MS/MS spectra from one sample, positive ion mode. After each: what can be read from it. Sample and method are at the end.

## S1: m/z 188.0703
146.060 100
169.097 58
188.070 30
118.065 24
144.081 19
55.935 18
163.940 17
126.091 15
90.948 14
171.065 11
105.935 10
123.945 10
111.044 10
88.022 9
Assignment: The ion is C11H10NO2+. Eluted at 0.8 min.
Peak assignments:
  188.070 precursor
  146.060 C9H8NO+ loss of C2H2O
  144.081 C10H10N+ loss of CO2
  118.065 C8H8N+ loss of C3H2O2
  111.044 C6H7O2+ loss of C5H3N

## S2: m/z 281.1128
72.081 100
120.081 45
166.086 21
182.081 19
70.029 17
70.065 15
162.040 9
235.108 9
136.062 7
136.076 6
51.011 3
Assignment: Ion C13H17N2O5+, likely [M+H]+ of C13H16N2O5; structure open. Eluted at 0.9 min.
Chance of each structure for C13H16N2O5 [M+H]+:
  Asp-Phe, NC(CC(=O)O)C(=O)NC(Cc1ccccc1)C(=O)O 14%
  H-phe-asp-oh, NC(Cc1ccccc1)C(=O)NC(CC(=O)O)C(=O)O 5%
  other 81%
Peak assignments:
  235.108 C12H15N2O3+ loss of CH2O2
  182.081 C9H12NO3+ loss of C4H5NO2
  166.086 C9H12NO2+ loss of C4H5NO3
  162.040 C5H8NO5+ loss of C8H9N
  136.076 C8H10NO+ loss of C5H7NO4
  120.081 C8H10N+ loss of C5H7NO5
  72.081 C4H10N+
  70.065 C4H8N+
  70.029 C3H4NO+

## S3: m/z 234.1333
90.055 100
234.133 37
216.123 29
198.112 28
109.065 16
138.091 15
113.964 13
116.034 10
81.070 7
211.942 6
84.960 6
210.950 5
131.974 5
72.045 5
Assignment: Ion C10H20NO5+, likely [M+H]+ of C10H19NO5; structure open. Eluted at 1.0 min.
Chance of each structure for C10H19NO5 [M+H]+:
  CC(O)C(C)(C)C(O)C(=O)NCCC(=O)O 20%
  CCC(C)(CO)C(O)C(=O)NCCC(=O)O (in silico) 10%
  CC(C)(CCO)C(O)C(=O)NCCC(=O)O 3%
  other 67%
Peak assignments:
  234.133 precursor
  216.123 C10H18NO4+ loss of H2O
  198.112 C10H16NO3+ loss of 2 H2O
  138.091 C8H12NO+ loss of C2H8O4
  116.034 C4H6NO3+ loss of C6H14O2
  109.065 C7H9O+ loss of C3H11NO4
  90.055 C3H8NO2+ loss of C7H12O3
  81.070 C6H9+ loss of C4H11NO5
  72.045 C3H6NO+ loss of C7H14O4

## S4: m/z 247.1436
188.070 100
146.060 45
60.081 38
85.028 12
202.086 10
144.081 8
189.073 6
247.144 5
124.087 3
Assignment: Level 2: Hypaphorine | C14H18N2O2 | [M+H]+ | C[N+](C)(C)C(Cc1c[nH]c2ccccc12)C(=O)[O-]. (Organic acids and derivatives / Carboxylic acids and derivatives). Eluted at 1.1 min.
Peak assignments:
  247.144 precursor
  188.070 C11H10NO2+ loss of C3H9N
  146.060 C9H8NO+ loss of C5H11NO
  144.081 C10H10N+ loss of C4H9NO2
  60.081 C3H10N+ protonated trimethylamine

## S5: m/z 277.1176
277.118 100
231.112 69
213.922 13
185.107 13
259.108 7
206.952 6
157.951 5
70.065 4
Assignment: Ion C14H17N2O4+, likely [M+H]+ of C14H16N2O4; structure open. Eluted at 1.2 min.
Peak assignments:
  277.118 precursor
  259.108 C14H15N2O3+ loss of H2O
  231.112 C13H15N2O2+ loss of CH2O2
  185.107 C12H13N2+ loss of C2H4O4
  70.065 C4H8N+

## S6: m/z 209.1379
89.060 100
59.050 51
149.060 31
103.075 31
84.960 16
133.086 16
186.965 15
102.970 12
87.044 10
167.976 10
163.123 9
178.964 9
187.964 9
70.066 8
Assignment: Ion C9H21O5+, likely [M+H]+ of C9H20O5; structure open. Class: Organooxygen compounds. Eluted at 1.3 min.
Chance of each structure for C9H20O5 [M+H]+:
  COCCOCCOCCOCCO 11%
  2-[2-[2-(2-hydroxyethoxy)ethoxy]ethoxy]propan-1-ol, CC(CO)OCCOCCOCCO (in silico) 7%
  3-[2-[2-(2-hydroxyethoxy)ethoxy]ethoxy]propan-1-ol, OCCCOCCOCCOCCO (in silico) 4%
  other 78%
Peak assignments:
  133.086 C6H13O3+ loss of C3H8O2
  103.075 C5H11O2+ loss of C4H10O3
  89.060 C4H9O2+ loss of C5H12O3
  87.044 C4H7O2+ loss of C5H14O3
  59.050 C3H7O+ loss of C6H14O4

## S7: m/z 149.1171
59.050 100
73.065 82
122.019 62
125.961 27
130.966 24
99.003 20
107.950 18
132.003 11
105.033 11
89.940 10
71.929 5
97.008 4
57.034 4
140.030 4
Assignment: Ion C7H17O3+, likely [M+H]+ of C7H16O3; structure open. Class: Organooxygen compounds. Eluted at 1.3 min.
Peak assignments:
  73.065 C4H9O+ loss of C3H8O2
  59.050 C3H7O+ loss of C4H10O2
  57.034 C3H5O+ loss of C4H12O2

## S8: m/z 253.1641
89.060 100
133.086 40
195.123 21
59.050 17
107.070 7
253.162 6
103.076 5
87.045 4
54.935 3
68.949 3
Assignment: The ion is C11H25O6+. Class: Organooxygen compounds. Eluted at 1.4 min.
Peak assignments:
  253.162 precursor
  195.123 C8H19O5+ loss of C3H6O
  133.086 C6H13O3+ loss of C5H12O3
  107.070 C4H11O3+ loss of C7H14O3
  103.076 C5H11O2+ loss of C6H14O4
  89.060 C4H9O2+ loss of C7H16O4
  59.050 C3H7O+ loss of C8H18O5

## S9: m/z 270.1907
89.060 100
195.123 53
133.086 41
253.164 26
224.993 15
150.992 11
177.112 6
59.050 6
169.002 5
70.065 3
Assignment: Ion C11H28NO6+, likely [M+NH4]+ of C11H24O6; structure open. Class: Organooxygen compounds. Eluted at 1.4 min.
Chance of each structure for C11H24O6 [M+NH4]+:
  CC(CO)OCCOCCOCCOCCO (in silico) 10%
  CC(O)COCCOCCOCCOCCO 10%
  2,5,8,11,14-Pentaoxahexadecan-16-ol, COCCOCCOCCOCCOCCO 7%
  other 73%
Peak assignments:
  253.164 C11H25O6+ loss of NH3
  195.123 C8H19O5+ loss of C3H9NO
  177.112 C8H17O4+ loss of C3H11NO2
  133.086 C6H13O3+ loss of C5H15NO3
  89.060 C4H9O2+ loss of C7H19NO4
  59.050 C3H7O+

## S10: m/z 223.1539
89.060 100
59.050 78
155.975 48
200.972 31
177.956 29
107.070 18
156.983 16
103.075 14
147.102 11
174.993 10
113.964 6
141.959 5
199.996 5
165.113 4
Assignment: Ion C10H23O5+, likely [M+H]+ of C10H22O5; structure open. Class: Organooxygen compounds. Eluted at 1.6 min.
Chance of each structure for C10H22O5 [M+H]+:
  2-[2-[2-(2-hydroxyethoxy)ethoxy]propoxy]propan-1-ol, CC(CO)OCC(C)OCCOCCO 23%
  CC(O)COC(C)COCCOCCO (in silico) 8%
  other 69%
Peak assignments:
  165.113 C7H17O4+ loss of C3H6O
  147.102 C7H15O3+ loss of C3H8O2
  107.070 C4H11O3+ loss of C6H12O2
  103.075 C5H11O2+ loss of C5H12O3
  89.060 C4H9O2+ loss of C6H14O3
  59.050 C3H7O+ loss of C7H16O4

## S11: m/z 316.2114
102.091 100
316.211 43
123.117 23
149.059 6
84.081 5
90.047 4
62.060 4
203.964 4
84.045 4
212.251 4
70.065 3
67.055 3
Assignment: Ion C16H30NO5+, likely [M+H]+ of C16H29NO5; structure open. Class: Fatty Acyls. Eluted at 1.8 min.
Chance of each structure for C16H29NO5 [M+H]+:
  COC(=O)CCC(=O)OCCN1C(C)(C)CC(O)CC1(C)C 10%
  CC1(C)CC(OC(=O)CCCC(=O)O)CC(C)(C)N1CCO (in silico) 4%
  COC(=O)CCC(=O)OC1CC(C)(C)N(CCO)C(C)(C)C1 (in silico) 4%
  other 82%
Peak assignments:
  316.211 precursor
  149.059 C9H9O2+ loss of C7H21NO3
  123.117 C9H15+ loss of C7H15NO5
  102.091 C5H12NO+
  84.081 C5H10N+
  62.060 C2H8NO+

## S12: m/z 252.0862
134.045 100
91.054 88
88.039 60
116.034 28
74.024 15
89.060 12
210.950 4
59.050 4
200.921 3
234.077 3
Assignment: Level 2: Phenylacetylaspartic acid | C12H13NO5 | [M+H]+ | O=C(O)CC(NC(=O)Cc1ccccc1)C(=O)O. Compound class: Organic acids and derivatives / Carboxylic acids and derivatives. Eluted at 1.9 min.
Peak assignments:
  134.045 C4H8NO4+ (*NC(CC(=O)O)C(=O)O)
  116.034 C4H6NO3+ loss of C8H8O2
  91.054 C7H7+ benzyl/tropylium
  88.039 C3H6NO2+ loss of C9H8O3
  74.024 C2H4NO2+ loss of C10H10O3

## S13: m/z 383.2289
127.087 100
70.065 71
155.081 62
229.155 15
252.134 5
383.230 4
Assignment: Ion C18H31N4O5+, likely [M+H]+ of C18H30N4O5; structure open. Class: Polypeptides. Eluted at 2.0 min.
Chance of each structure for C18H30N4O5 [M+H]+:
  CC(C)CC(NC(=O)C1CCCN1C(=O)C1CCCN1C(=O)CN)C(=O)O (in silico) 10%
  CCC(C)C(NC(=O)C1CCCN1C(=O)C1CCCN1C(=O)CN)C(=O)O (in silico) 6%
  other 84%
Peak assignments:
  383.230 precursor
  252.134 C12H18N3O3+ loss of C6H13NO2
  229.155 C11H21N2O3+ loss of C7H10N2O2
  155.081 C7H11N2O2+
  127.087 C6H11N2O+
  70.065 C4H8N+

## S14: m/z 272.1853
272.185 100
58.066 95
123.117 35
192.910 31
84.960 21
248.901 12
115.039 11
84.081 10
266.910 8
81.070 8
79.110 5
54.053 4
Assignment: Ion C14H26NO4+, likely [M+H]+ of C14H25NO4; structure open. Eluted at 2.1 min.
Chance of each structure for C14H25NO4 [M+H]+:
  COC(=O)CCC(=O)OC1CC(C)(C)NC(C)(C)C1 30%
  CC1(C)CC(OC(=O)CCCC(=O)O)CC(C)(C)N1 28%
  CC(CC(=O)OC1CC(C)(C)NC(C)(C)C1)C(=O)O 4%
  other 38%
Peak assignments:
  272.185 precursor
  123.117 C9H15+ loss of C5H11NO4
  115.039 C5H7O3+ loss of C9H19NO
  84.081 C5H10N+ loss of C9H16O4
  81.070 C6H9+ loss of C8H17NO4
  58.066 C3H8N+

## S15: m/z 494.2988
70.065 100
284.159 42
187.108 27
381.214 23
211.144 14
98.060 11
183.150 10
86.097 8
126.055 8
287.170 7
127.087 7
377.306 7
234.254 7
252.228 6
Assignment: Ion C24H40N5O6+, likely [M+H]+ of C24H39N5O6; structure open. Class: Polypeptides. Eluted at 2.1 min.
Peak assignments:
  381.214 C18H29N4O5+ loss of C6H11NO
  284.159 C13H22N3O4+
  211.144 C11H19N2O2+
  187.108 C8H15N2O3+
  183.150 C10H19N2O+
  127.087 C6H11N2O+
  126.055 C6H8NO2+
  98.060 C5H8NO+
  86.097 C5H12N+
  70.065 C4H8N+

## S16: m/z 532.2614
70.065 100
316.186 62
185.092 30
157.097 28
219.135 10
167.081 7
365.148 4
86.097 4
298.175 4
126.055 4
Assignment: Ion C22H38N5O10+, likely [M+H]+ of C22H37N5O10; structure open. Class: Polypeptides. Eluted at 2.1 min.
Peak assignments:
  316.186 C14H26N3O5+
  219.135 C9H19N2O4+
  185.092 C8H13N2O3+
  167.081 C8H11N2O2+
  157.097 C7H13N2O2+
  70.065 C4H8N+

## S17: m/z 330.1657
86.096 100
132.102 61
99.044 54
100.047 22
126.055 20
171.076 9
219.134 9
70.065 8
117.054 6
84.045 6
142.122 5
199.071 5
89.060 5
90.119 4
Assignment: Ion C14H24N3O6+, likely [M+H]+ of C14H23N3O6; structure open. Class: Carboxylic acids and derivatives. Eluted at 2.1 min.
Chance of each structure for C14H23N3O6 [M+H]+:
  CC(C)CC(NC(=O)C(CO)NC(=O)C1CCC(=O)N1)C(=O)O (in silico) 7%
  CCC(C)C(NC(=O)C(CO)NC(=O)C1CCC(=O)N1)C(=O)O (in silico) 7%
  other 86%
Peak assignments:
  219.134 C9H19N2O4+ loss of C5H5NO2
  199.071 C8H11N2O4+ loss of C6H13NO2
  171.076 C7H11N2O3+ loss of C7H13NO3
  142.122 C8H16NO+ loss of C6H8N2O5
  132.102 C6H14NO2+ loss of C8H10N2O4
  126.055 C6H8NO2+
  117.054 C5H9O3+
  99.044 C5H7O2+
  89.060 C4H9O2+
  86.096 C5H12N+
  84.045 C4H6NO+
  70.065 C4H8N+

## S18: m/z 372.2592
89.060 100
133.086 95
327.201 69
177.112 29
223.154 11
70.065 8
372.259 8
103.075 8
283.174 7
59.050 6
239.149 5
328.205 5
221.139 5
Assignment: Ion C16H38NO8+, likely [M+NH4]+ of C16H34O8; structure open. Class: Organooxygen compounds. Eluted at 2.2 min.
Chance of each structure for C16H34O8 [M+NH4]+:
  CCOCCOCCOCCOCCOCCOCCOCCO 20%
  other 80%
Peak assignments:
  372.259 precursor
  327.201 C14H31O8+ loss of C2H7N
  283.174 C12H27O7+ loss of C4H11NO
  239.149 C10H23O6+ loss of C6H15NO2
  223.154 C10H23O5+ loss of C6H15NO3
  177.112 C8H17O4+ loss of C8H21NO4
  133.086 C6H13O3+
  103.075 C5H11O2+
  89.060 C4H9O2+
  59.050 C3H7O+

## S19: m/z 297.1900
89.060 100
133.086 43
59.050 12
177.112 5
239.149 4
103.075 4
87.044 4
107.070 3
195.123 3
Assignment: Level 3: related to the [M+H]+ ion of Tetraethyleneglycol monobutyl ether, CCCCOCCOCCOCCOCCO, with +CH2O2 (+46.0055 Da). Formula C13H28O7, [M+H]+. The scaffold is a hypothesis. Eluted at 2.2 min.
Peak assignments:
  195.123 C8H19O5+ loss of C5H10O2
  177.112 C8H17O4+ loss of C5H12O3
  133.086 C6H13O3+ loss of C7H16O4
  107.070 C4H11O3+ loss of C9H18O4
  103.075 C5H11O2+ loss of C8H18O5
  89.060 C4H9O2+
  87.044 C4H7O2+
  59.050 C3H7O+

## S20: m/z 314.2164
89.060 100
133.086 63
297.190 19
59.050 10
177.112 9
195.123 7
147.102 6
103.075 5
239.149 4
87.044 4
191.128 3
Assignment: Ion C13H32NO7+, likely [M+NH4]+ of C13H28O7; structure open. Class: Organooxygen compounds. Eluted at 2.2 min.
Chance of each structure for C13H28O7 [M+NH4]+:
  hexaethylene glycol monomethyl ether, COCCOCCOCCOCCOCCOCCO 30%
  OCCCOCCOCCOCCOCCOCCO 25%
  CC(O)COCCOCCOCCOCCOCCO 7%
  other 38%
Peak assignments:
  297.190 C13H29O7+ loss of NH3
  239.149 C10H23O6+ loss of C3H9NO
  195.123 C8H19O5+ loss of C5H13NO2
  147.102 C7H15O3+ loss of C6H17NO4
  133.086 C6H13O3+ loss of C7H19NO4
  103.075 C5H11O2+
  89.060 C4H9O2+
  87.044 C4H7O2+
  59.050 C3H7O+

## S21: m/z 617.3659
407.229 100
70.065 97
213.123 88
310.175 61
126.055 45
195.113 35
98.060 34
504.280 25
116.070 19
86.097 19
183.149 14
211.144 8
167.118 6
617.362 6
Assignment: Ion C31H49N6O7+, likely [M+H]+ of C31H48N6O7; structure open. Eluted at 2.3 min.
Chance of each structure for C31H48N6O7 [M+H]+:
  CC(C)CC(N)C(=O)N1CCCC1C(=O)N1CCCC1C(=O)N1CCCC1C(=O)N1CCCC1C(=O)N1CCCC1C(=O)O 23%
  CCC(C)C(N)C(=O)N1CCCC1C(=O)N1CCCC1C(=O)N1CCCC1C(=O)N1CCCC1C(=O)N1CCCC1C(=O)O (in silico) 12%
  other 65%
Peak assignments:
  617.362 precursor
  504.280 C25H38N5O6+ loss of C6H11NO
  407.229 C20H31N4O5+
  310.175 C15H24N3O4+
  213.123 C10H17N2O3+
  211.144 C11H19N2O2+
  195.113 C10H15N2O2+
  183.149 C10H19N2O+
  167.118 C9H15N2O+
  126.055 C6H8NO2+
  116.070 C5H10NO2+
  98.060 C5H8NO+
  86.097 C5H12N+
  70.065 C4H8N+

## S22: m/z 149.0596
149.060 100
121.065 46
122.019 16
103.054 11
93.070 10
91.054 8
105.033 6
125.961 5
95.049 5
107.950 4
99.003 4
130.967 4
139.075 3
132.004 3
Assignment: The ion is C9H9O2+. Eluted at 2.3 min.
Peak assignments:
  149.060 precursor
  121.065 C8H9O+ loss of CO
  105.033 C7H5O+ loss of C2H4O
  103.054 C8H7+ loss of CH2O2
  95.049 C6H7O+ loss of C3H2O
  93.070 C7H9+ loss of C2O2
  91.054 C7H7+ loss of C2H2O2

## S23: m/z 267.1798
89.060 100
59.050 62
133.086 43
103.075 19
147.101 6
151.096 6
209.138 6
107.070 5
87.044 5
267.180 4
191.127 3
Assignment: The ion is C12H27O6+. Class: Organooxygen compounds. Eluted at 2.3 min.
Peak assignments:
  267.180 precursor
  209.138 C9H21O5+ loss of C3H6O
  151.096 C6H15O4+ loss of C6H12O2
  147.101 C7H15O3+ loss of C5H12O3
  133.086 C6H13O3+ loss of C6H14O3
  107.070 C4H11O3+ loss of C8H16O3
  103.075 C5H11O2+ loss of C7H16O4
  89.060 C4H9O2+ loss of C8H18O4
  87.044 C4H7O2+ loss of C8H20O4
  59.050 C3H7O+

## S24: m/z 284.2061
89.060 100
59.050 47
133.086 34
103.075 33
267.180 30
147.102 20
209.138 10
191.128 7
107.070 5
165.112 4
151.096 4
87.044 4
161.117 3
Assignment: Ion C12H30NO6+, likely [M+NH4]+ of C12H26O6; structure open. Class: Organooxygen compounds. Eluted at 2.3 min.
Chance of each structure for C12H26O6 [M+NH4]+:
  CC(CO)OCC(C)OCCOCCOCCO (in silico) 5%
  CC(O)COC(C)COCCOCCOCCO (in silico) 5%
  COCCOCCOCCOCCOC(C)CO 3%
  other 87%
Peak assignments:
  267.180 C12H27O6+ loss of NH3
  209.138 C9H21O5+ loss of C3H9NO
  191.128 C9H19O4+ loss of C3H11NO2
  165.112 C7H17O4+ loss of C5H13NO2
  151.096 C6H15O4+ loss of C6H15NO2
  147.102 C7H15O3+ loss of C5H15NO3
  133.086 C6H13O3+ loss of C6H17NO3
  107.070 C4H11O3+ loss of C8H19NO3
  103.075 C5H11O2+ loss of C7H19NO4
  89.060 C4H9O2+ loss of C8H21NO4
  87.044 C4H7O2+ loss of C8H23NO4
  59.050 C3H7O+

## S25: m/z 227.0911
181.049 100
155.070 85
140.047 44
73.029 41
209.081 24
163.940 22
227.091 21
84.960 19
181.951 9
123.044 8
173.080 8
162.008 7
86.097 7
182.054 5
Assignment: Ion C11H15O5+, likely [M+H]+ of C11H14O5; structure open. Class: Organooxygen compounds. Eluted at 2.3 min.
Chance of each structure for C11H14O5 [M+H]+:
  COc1cc(C(=O)CCO)cc(OC)c1O 34%
  3-hydroxy-1-(3-hydroxy-4,5-dimethoxyphenyl)propan-1-one, COc1cc(C(=O)CCO)cc(O)c1OC 4%
  other 62%
Peak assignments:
  227.091 precursor
  209.081 C11H13O4+ loss of H2O
  181.049 C9H9O4+ loss of C2H6O
  173.080 C8H13O4+ loss of C3H2O
  155.070 C8H11O3+ loss of C3H4O2
  140.047 C7H8O3+•
  123.044 C7H7O2+ loss of C4H8O3
  73.029 C3H5O2+ loss of C8H10O3

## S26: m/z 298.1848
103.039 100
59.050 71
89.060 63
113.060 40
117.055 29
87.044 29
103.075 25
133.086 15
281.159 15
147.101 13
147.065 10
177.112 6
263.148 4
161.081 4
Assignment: Ion C12H28NO7+, likely [M+NH4]+ of C12H24O7; structure open. Class: Carboxylic acids and derivatives. Eluted at 2.4 min.
Chance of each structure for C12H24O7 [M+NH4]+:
  COCCOCCOCCOCCOCC(=O)OC 25%
  COCCOCCOCCOCC(=O)OCCOC (in silico) 7%
  other 68%
Peak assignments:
  281.159 C12H25O7+ loss of NH3
  263.148 C12H23O6+ loss of H2O + NH3
  177.112 C8H17O4+ loss of C4H11NO3
  147.101 C7H15O3+ loss of C5H13NO4
  147.065 C6H11O4+ loss of C6H17NO3
  133.086 C6H13O3+ loss of C6H15NO4
  117.055 C5H9O3+ loss of C7H19NO4
  113.060 C6H9O2+ loss of C6H19NO5
  103.075 C5H11O2+ loss of C7H17NO5
  103.039 C4H7O3+ loss of C8H21NO4
  89.060 C4H9O2+
  87.044 C4H7O2+
  59.050 C3H7O+

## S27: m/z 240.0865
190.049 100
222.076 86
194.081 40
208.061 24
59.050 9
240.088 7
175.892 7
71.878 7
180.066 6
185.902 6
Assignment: Ion C11H14NO5+, likely [M+H]+ of C11H13NO5; structure open. Eluted at 2.4 min.
Chance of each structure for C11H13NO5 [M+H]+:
  monocillinol B, C=C1OC2C=C(C(=O)OC)CC(O)C2NC1=O 28%
  other 72%
Peak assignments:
  240.088 precursor
  222.076 C11H12NO4+ loss of H2O
  208.061 C10H10NO4+ loss of CH4O
  194.081 C10H12NO3+ loss of CH2O2
  190.049 C10H8NO3+ loss of CH6O2
  180.066 C9H10NO3+ loss of C2H4O2
  59.050 C3H7O+ loss of C8H7NO4

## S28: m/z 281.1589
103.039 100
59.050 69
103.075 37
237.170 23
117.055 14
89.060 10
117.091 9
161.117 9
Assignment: Ion C12H25O7+, likely [M+H]+ of C12H24O7; structure open. Class: Carboxylic acids and derivatives. Eluted at 2.4 min.
Chance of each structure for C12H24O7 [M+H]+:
  COCCOCCOCCOCCOCC(=O)OC 21%
  COCCOCCOCCOCC(=O)OCCOC (in silico) 6%
  other 73%
Peak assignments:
  237.170 C11H25O5+ loss of CO2
  161.117 C8H17O3+ loss of C4H8O4
  117.091 C6H13O2+ loss of C6H12O5
  117.055 C5H9O3+ loss of C7H16O4
  103.075 C5H11O2+ loss of C7H14O5
  103.039 C4H7O3+ loss of C8H18O4
  89.060 C4H9O2+ loss of C8H16O5
  59.050 C3H7O+

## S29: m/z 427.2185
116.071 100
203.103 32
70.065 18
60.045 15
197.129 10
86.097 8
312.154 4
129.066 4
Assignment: Ion C19H31N4O7+, likely [M+H]+ of C19H30N4O7; structure open. Class: Polypeptides. Eluted at 2.4 min.
Peak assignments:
  203.103 C8H15N2O4+
  197.129 C10H17N2O2+
  116.071 C5H10NO2+
  86.097 C5H12N+
  70.065 C4H8N+
  60.045 C2H6NO+

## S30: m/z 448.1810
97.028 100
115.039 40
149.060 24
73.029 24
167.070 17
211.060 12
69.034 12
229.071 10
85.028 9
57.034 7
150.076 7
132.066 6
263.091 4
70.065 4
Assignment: Ion C19H30NO11+, likely [M+NH4]+ of C19H26O11; structure open. Eluted at 2.5 min.
Peak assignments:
  229.071 C10H13O6+
  211.060 C10H11O5+
  167.070 C9H11O3+
  150.076 C5H12NO4+
  149.060 C9H9O2+
  115.039 C5H7O3+
  97.028 C5H5O2+
  85.028 C4H5O2+
  73.029 C3H5O2+
  69.034 C4H5O+
  57.034 C3H5O+

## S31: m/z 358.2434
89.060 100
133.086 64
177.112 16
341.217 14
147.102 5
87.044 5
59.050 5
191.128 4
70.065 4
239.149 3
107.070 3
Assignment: Ion C15H36NO8+, likely [M+NH4]+ of C15H32O8; structure open. Class: Organooxygen compounds. Eluted at 2.5 min.
Chance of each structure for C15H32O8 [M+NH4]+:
  COCCOCCOCCOCCOCCOCCOCCO 30%
  OCCCOCCOCCOCCOCCOCCOCCO 19%
  CC(O)COCCOCCOCCOCCOCCOCCO 17%
  CC(CO)OCCOCCOCCOCCOCCOCCO (in silico) 3%
  other 31%
Peak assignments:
  341.217 C15H33O8+ loss of NH3
  191.128 C9H19O4+ loss of C6H17NO4
  177.112 C8H17O4+ loss of C7H19NO4
  147.102 C7H15O3+
  133.086 C6H13O3+
  89.060 C4H9O2+
  87.044 C4H7O2+
  59.050 C3H7O+

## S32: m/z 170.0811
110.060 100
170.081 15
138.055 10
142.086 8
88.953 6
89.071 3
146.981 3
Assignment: The ion is C8H12NO3+. Eluted at 2.5 min.
Peak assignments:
  170.081 precursor
  142.086 C7H12NO2+ loss of CO
  138.055 C7H8NO2+ loss of CH4O
  110.060 C6H8NO+ loss of C2H4O2

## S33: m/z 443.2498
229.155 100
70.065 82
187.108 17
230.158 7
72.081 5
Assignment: Ion C20H35N4O7+, likely [M+H]+ of C20H34N4O7; structure open. Eluted at 2.6 min.
Chance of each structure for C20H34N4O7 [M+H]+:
  CC(C)CC(NC(=O)C1CCCN1C(=O)C(NC(=O)C(N)CC(=O)O)C(C)C)C(=O)O (in silico) 7%
  CCC(C)C(NC(=O)C1CCCN1C(=O)C(NC(=O)C(N)CC(=O)O)C(C)C)C(=O)O (in silico) 4%
  other 89%
Peak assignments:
  229.155 C11H21N2O3+
  187.108 C8H15N2O3+
  72.081 C4H10N+
  70.065 C4H8N+

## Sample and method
Species: Homo sapiens
Acquired on: Q Exactive
Preparation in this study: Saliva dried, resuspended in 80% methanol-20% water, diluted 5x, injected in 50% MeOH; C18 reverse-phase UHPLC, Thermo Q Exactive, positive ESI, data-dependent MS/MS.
Sample metadata: material: saliva; extract: 80% methanol; time: 16:00 h
Study: SEED - Saliva Dataset
Accession: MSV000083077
